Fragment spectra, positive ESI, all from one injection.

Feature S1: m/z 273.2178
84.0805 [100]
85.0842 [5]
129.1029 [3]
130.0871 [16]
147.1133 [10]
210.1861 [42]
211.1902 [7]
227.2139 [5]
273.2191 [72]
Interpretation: Likely formula C14H28N2O3 ([M+H]+, ion C14H29N2O3+). Likely class: Carboxylic acids and derivatives. It comes off at 5.5 min.
Ranked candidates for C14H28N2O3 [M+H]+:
30% N(6)-(Octanoyl)lysine, CCCCCCCC(=O)NCCCCC(N)C(=O)O
15% Lys-C8:0, CCCCCCCC(=O)NC(CCCCN)C(=O)O
55% something else
Peaks:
273.2191 precursor
227.2139 C13H27N2O+
210.1861 C13H24NO+
147.1133 C6H15N2O2+
130.0871 C6H12NO2+
84.0805 C5H10N+

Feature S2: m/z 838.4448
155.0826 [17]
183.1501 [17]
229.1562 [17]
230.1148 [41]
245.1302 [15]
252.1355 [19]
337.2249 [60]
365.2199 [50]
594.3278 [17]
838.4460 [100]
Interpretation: Likely formula C41H59N9O10 ([M+H]+, ion C41H60N9O10+). Likely class: Peptidomimetics. It comes off at 5.5 min.
Ranked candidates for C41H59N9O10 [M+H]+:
43% CCC(C)C(NC(=O)C1CCCN1C(=O)CNC(=O)C1CCCN1C(=O)C(Cc1ccccc1)NC(=O)C1CCCN1)C(=O)N1CCCC1C(=O)NC(CC(N)=O)C(=O)O
3% CC(C)CC(NC(=O)C1CCCN1C(=O)CNC(=O)C1CCCN1C(=O)C(Cc1ccccc1)NC(=O)C1CCCN1)C(=O)N1CCCC1C(=O)NC(CC(N)=O)C(=O)O (in silico)
54% something else
Peaks:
838.4460 precursor
252.1355 C12H18N3O3+
245.1302 C14H17N2O2+
229.1562 C11H21N2O3+
155.0826 C7H11N2O2+

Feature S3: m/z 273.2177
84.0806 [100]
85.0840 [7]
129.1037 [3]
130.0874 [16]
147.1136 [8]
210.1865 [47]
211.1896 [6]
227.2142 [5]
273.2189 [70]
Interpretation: Likely formula C14H28N2O3 ([M+H]+, ion C14H29N2O3+). Likely class: Carboxylic acids and derivatives. It comes off at 5.4 min.
Ranked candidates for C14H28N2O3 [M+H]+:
30% N(6)-(Octanoyl)lysine, CCCCCCCC(=O)NCCCCC(N)C(=O)O
15% Lys-C8:0, CCCCCCCC(=O)NC(CCCCN)C(=O)O
55% something else
Peaks:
273.2189 precursor
210.1865 C13H24NO+
147.1136 C6H15N2O2+
130.0874 C6H12NO2+
84.0806 C5H10N+

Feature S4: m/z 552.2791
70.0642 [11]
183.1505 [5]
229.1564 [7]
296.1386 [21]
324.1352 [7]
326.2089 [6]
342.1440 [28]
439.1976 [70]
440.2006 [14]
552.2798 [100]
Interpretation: Likely formula C27H39N5O6 ([M+Na]+, ion C27H39N5NaO6+). It comes off at 5.4 min.
Ranked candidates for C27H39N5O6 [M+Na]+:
7% CCC(C)C(NC(=O)C1CCCN1C(=O)C(Cc1ccccc1)NC(=O)CNC(=O)C1CCCN1)C(=O)O (in silico)
4% CCC(C)C(NC(=O)C1CCCN1C(=O)C(Cc1ccccc1)NC(=O)C1CCCN1C(=O)CN)C(=O)O
3% CC(C)CC(NC(=O)C1CCCN1C(=O)C(Cc1ccccc1)NC(=O)CNC(=O)C1CCCN1)C(=O)O (in silico)
86% something else
Peaks:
552.2798 precursor
342.1440 C16H21N3NaO4+
324.1352 C18H18N3O3+
296.1386 C15H19N3NaO2+

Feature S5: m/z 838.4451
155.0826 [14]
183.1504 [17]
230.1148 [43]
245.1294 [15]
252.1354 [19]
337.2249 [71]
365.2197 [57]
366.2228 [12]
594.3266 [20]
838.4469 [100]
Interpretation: Likely formula C41H59N9O10 ([M+H]+, ion C41H60N9O10+). Likely class: Peptidomimetics. It comes off at 5.4 min.
Ranked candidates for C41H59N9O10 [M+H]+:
43% CCC(C)C(NC(=O)C1CCCN1C(=O)CNC(=O)C1CCCN1C(=O)C(Cc1ccccc1)NC(=O)C1CCCN1)C(=O)N1CCCC1C(=O)NC(CC(N)=O)C(=O)O
3% CC(C)CC(NC(=O)C1CCCN1C(=O)CNC(=O)C1CCCN1C(=O)C(Cc1ccccc1)NC(=O)C1CCCN1)C(=O)N1CCCC1C(=O)NC(CC(N)=O)C(=O)O (in silico)
54% something else
Peaks:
838.4469 precursor
252.1354 C12H18N3O3+
245.1294 C14H17N2O2+
155.0826 C7H11N2O2+

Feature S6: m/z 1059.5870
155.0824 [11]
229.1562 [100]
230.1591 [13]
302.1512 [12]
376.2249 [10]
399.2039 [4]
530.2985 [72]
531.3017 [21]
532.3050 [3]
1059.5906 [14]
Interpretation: Composition C54H79N10O12+; not identified further. Likely class: Polypeptides. It comes off at 5.4 min.
Peaks:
1059.5906 precursor
302.1512 C16H20N3O3+
229.1562 C11H21N2O3+
155.0824 C7H11N2O2+

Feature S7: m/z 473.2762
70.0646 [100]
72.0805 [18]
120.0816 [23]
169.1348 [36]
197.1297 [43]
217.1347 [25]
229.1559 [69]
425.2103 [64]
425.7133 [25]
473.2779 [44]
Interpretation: Likely formula C25H36N4O5 ([M+H]+, ion C25H37N4O5+). Likely class: Polypeptides. It comes off at 5.5 min.
Ranked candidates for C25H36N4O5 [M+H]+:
9% CCC(C)C(NC(=O)C1CCCN1C(=O)C1CCCN1C(=O)C(N)Cc1ccccc1)C(=O)O (in silico)
4% CC(C)CC(NC(=O)C1CCCN1C(=O)C1CCCN1C(=O)C(N)Cc1ccccc1)C(=O)O (in silico)
87% something else
Peaks:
473.2779 precursor
229.1559 C11H21N2O3+
217.1347 C13H17N2O+
197.1297 C10H17N2O2+
169.1348 C9H17N2O+
72.0805 C4H10N+
70.0646 C4H8N+

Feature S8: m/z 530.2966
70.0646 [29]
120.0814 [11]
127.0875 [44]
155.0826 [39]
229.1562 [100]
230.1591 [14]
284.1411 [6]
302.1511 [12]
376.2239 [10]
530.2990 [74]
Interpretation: Likely formula C27H39N5O6 ([M+H]+, ion C27H40N5O6+). Likely class: Polypeptides. It comes off at 5.5 min.
Ranked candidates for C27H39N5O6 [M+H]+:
49% CCC(C)C(NC(=O)C1CCCN1C(=O)C(Cc1ccccc1)NC(=O)C1CCCN1C(=O)CN)C(=O)O
21% CC(C)CC(NC(=O)C1CCCN1C(=O)C(Cc1ccccc1)NC(=O)C1CCCN1C(=O)CN)C(=O)O
30% something else
Peaks:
530.2990 precursor
376.2239 C20H30N3O4+
302.1511 C16H20N3O3+
284.1411 C16H18N3O2+
229.1562 C11H21N2O3+
155.0826 C7H11N2O2+
127.0875 C6H11N2O+
70.0646 C4H8N+

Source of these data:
Species: Burkholderia
Mass spectrometer: impact
Medium: LB
Strain: Burkholderia thailandensis E264
Time: 48 h
Extract: solid-phase extraction
Project: Burkholderia trimethoprim LB
